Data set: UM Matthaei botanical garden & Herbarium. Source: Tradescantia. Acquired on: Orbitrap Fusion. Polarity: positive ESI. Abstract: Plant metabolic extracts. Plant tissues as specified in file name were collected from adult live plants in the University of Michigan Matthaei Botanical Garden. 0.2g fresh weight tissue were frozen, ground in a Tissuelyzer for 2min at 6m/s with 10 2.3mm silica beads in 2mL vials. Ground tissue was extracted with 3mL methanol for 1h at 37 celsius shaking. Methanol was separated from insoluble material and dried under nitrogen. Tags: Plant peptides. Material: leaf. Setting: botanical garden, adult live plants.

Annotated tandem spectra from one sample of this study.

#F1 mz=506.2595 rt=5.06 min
LARGE (20-100%) | 97.0287 [C5H5O2+], 115.0391 [C5H7O3+], 121.0649 [C8H9O+], 133.0495 [C5H9O4+], 177.1271 [C12H17O+]
SMALL (0-20%) | 69.0342 [C4H5O+], 85.0288 [C4H5O2+], 87.0444 [C4H7O2+], 125.0958, 127.0387, 135.0803, 145.0495 [C6H9O4+], 150.0761 [C5H12NO4+], 195.1379 [C12H19O2+], 201.1266, 205.0860, 219.1377 [C14H19O2+], 243.1376 [C16H19O2+], 255.1372, 261.1472, 273.1486 [C17H21O3+], 291.1570, 356.7001, 465.2087
Annotation?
Ion C23H40NO11+, likely [M+NH4]+ of C23H36O11; structure open.

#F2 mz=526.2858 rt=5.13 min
LARGE (20-100%) | 161.1322 [C12H17+], 179.1428 [C12H19O+], 197.1534 [C12H21O2+], 311.1848, 329.1953
SMALL (0-20%) | 81.0704 [C6H9+], 85.0289, 95.0859 [C7H11+], 105.0548, 105.0701, 119.0856, 121.1011, 133.0494 [C5H9O4+], 133.1012, 135.1168, 137.1321, 145.0493, 151.0598 [C5H11O5+], 215.1641, 287.0374, 288.0396, 289.0521, 290.0557, 346.2741 [C22H36NO2+], 347.2062 [C17H31O7+], 482.2461, 508.3264
What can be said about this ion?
Ion C23H44NO12+, likely [M+NH4]+ of C23H40O12; structure open. Class: Fatty Acyls.

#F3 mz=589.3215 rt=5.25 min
LARGE (20-100%) | 81.0703 [C6H9+], 85.0288 [C4H5O2+], 85.0652 [C5H9O+], 93.0702 [C7H9+], 95.0858 [C7H11+], 107.0856 [C8H11+], 109.0285 [C6H5O2+], 109.1013 [C8H13+], 121.1011 [C9H13+], 123.1168 [C9H15+], 127.0390 [C6H7O3+], 135.1164 [C10H15+], 137.1322 [C10H17+], 139.1115 [C9H15O+], 147.1164 [C11H15+], 149.1323 [C11H17+], 157.1219 [C9H17O2+], 287.2359, 293.2468, 305.2469, 323.2578 [C20H35O3+]
SMALL (0-20%) | 81.0343 [C5H5O+], 97.1015 [C7H13+], 111.0804 [C7H11O+], 133.1010 [C10H13+], 161.1322 [C12H17+], 163.1480 [C12H19+], 231.0500 [C9H11O7+]
What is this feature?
Ion C29H49O12+, likely [M+H]+ of C29H48O12; structure open. Class: Prenol lipids.

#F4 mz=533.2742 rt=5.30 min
LARGE (20-100%) | 85.0289 [C4H5O2+], 109.0284 [C6H5O2+], 119.0858 [C9H11+], 121.1012 [C9H13+], 127.0389 [C6H7O3+], 135.1168 [C10H15+], 145.0492 [C6H9O4+], 147.1168 [C11H15+], 159.1157, 167.0701 [C9H11O3+], 267.2105 [C20H27+], 285.2211 [C20H29O+], 291.0384, 487.1856
SMALL (0-20%) | 81.0703 [C6H9+], 93.0703 [C7H9+], 95.0859 [C7H11+], 97.0286 [C5H5O2+], 109.1012 [C8H13+], 123.1170 [C9H15+], 135.0804 [C9H11O+], 145.1012 [C11H13+], 157.1010 [C12H13+], 175.1481 [C13H19+], 199.1478 [C15H19+], 227.1789 [C17H23+], 249.0279, 533.2695 [C29H41O9+ (precursor)]
What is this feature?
Ion formula C29H41O9+; adduct and structure open.

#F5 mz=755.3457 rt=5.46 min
LARGE (20-100%) | 235.0957 [C14H16FS+], 289.0521, 489.2819, 711.3547 [C39H50F3N4O3S+ (loss of CO2)], 737.3333, 755.3467 [C40H50F3N4O5S+ (precursor)]
SMALL (0-20%) | 84.0684, 139.8880, 156.0647, 245.2284 [C15H30FO+], 427.0510 [C19H12FN4O5S+], 451.1030, 471.2690, 473.2899, 491.2952, 550.0028, 575.2806, 652.0342, 673.9028, 693.3484 [C38H50FN4O5S+ (loss of C2F2)], 732.2319
What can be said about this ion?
Best formula C40H49F3N4O5S as [M+H]+; not identified further.

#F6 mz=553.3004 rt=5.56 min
LARGE (20-100%) | 81.0704 [C6H9+], 85.0289 [C4H5O2+], 93.0701 [C7H9+], 95.0858 [C7H11+], 105.0185 [C3H5O4+], 107.0858 [C8H11+], 109.0285 [C6H5O2+], 109.1012 [C8H13+], 119.0854 [C9H11+], 121.1011 [C9H13+], 123.1168 [C9H15+], 127.0391 [C6H7O3+], 133.1012 [C10H13+], 135.1166 [C10H15+], 145.1011 [C11H13+], 147.1167 [C11H15+], 149.1322 [C11H17+], 151.1115 [C10H15O+], 159.1168 [C12H15+], 161.1326 [C12H17+], 173.1323 [C13H17+], 213.1632, 269.2257, 287.2361, 305.2456
SMALL (0-20%) | 109.0651 [C7H9O+], 187.1479 [C14H19+], 535.2534
Which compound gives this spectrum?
Ion formula C29H45O10+; adduct and structure open.

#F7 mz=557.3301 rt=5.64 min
LARGE (20-100%) | 557.3317 [C29H49O10+ (precursor)]
SMALL (0-20%) | 81.0704 [C6H9+], 85.0289 [C4H5O2+], 93.0704 [C7H9+], 95.0859 [C7H11+], 97.0289 [C5H5O2+], 105.0183 [C3H5O4+], 107.0861 [C8H11+], 109.0286 [C6H5O2+], 109.1014 [C8H13+], 121.1014 [C9H13+], 123.1168 [C9H15+], 127.0391 [C6H7O3+], 135.1165 [C10H15+], 137.1322 [C10H17+], 145.0493 [C6H9O4+], 149.1324 [C11H17+], 153.1274 [C10H17O+], 159.0291 [C6H7O5+], 161.1328 [C12H17+], 163.1476 [C12H19+], 167.1436 [C11H19O+], 177.1633 [C13H21+], 231.0509 [C9H11O7+], 273.2589 [C20H33+], 291.2678, 309.2802 [C20H37O2+], 377.2655
Identity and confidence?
Ion formula C29H49O10+; adduct and structure open. Class: Prenol lipids.

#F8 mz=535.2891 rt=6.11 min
LARGE (20-100%) | 85.0287 [C4H5O2+], 109.0283 [C6H5O2+], 119.0856 [C9H11+], 127.0390 [C6H7O3+], 159.0285 [C6H7O5+], 201.1641 [C15H21+], 213.1633 [C16H21+], 269.2263 [C20H29+]
SMALL (0-20%) | 69.0342 [C4H5O+], 81.0339 [C5H5O+], 81.0702 [C6H9+], 95.0858 [C7H11+], 105.0186 [C3H5O4+], 107.0857 [C8H11+], 109.1015 [C8H13+], 135.1169 [C10H15+], 145.0492 [C6H9O4+], 145.1013 [C11H13+], 147.1169 [C11H15+], 149.1318 [C11H17+], 159.1164 [C12H15+], 161.1324 [C12H17+], 173.1318, 187.1472, 199.1485 [C15H19+], 287.0801, 287.2361, 535.2930 [C29H43O9+ (precursor)]
Identity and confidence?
Ion formula C29H43O9+; adduct and structure open. Class: Prenol lipids.

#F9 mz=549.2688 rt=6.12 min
LARGE (20-100%) | 69.0341 [C4H5O+], 85.0288 [C4H5O2+], 95.0858 [C7H11+], 97.0289 [C5H5O2+], 105.0183 [C3H5O4+], 109.0288 [C6H5O2+], 119.0856 [C9H11+], 127.0390 [C6H7O3+], 145.0496 [C6H9O4+], 145.1011 [C11H13+], 147.1166 [C11H15+], 159.0287 [C6H7O5+], 159.1167 [C12H15+], 177.0882, 283.2058 [C20H27O+], 301.2162 [C20H29O2+]
SMALL (0-20%) | 81.0339 [C5H5O+], 87.0081 [C3H3O3+], 99.0443 [C5H7O2+], 107.0857 [C8H11+], 109.1014 [C8H13+], 223.1481 [C17H19+], 231.0496 [C9H11O7+], 299.2003 [C20H27O2+], 325.2147, 391.2257, 531.2592 [C29H39O9+ (loss of H2O)], 549.2740 [C29H41O10+ (precursor)]
Best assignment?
Ion formula C29H41O10+; adduct and structure open.
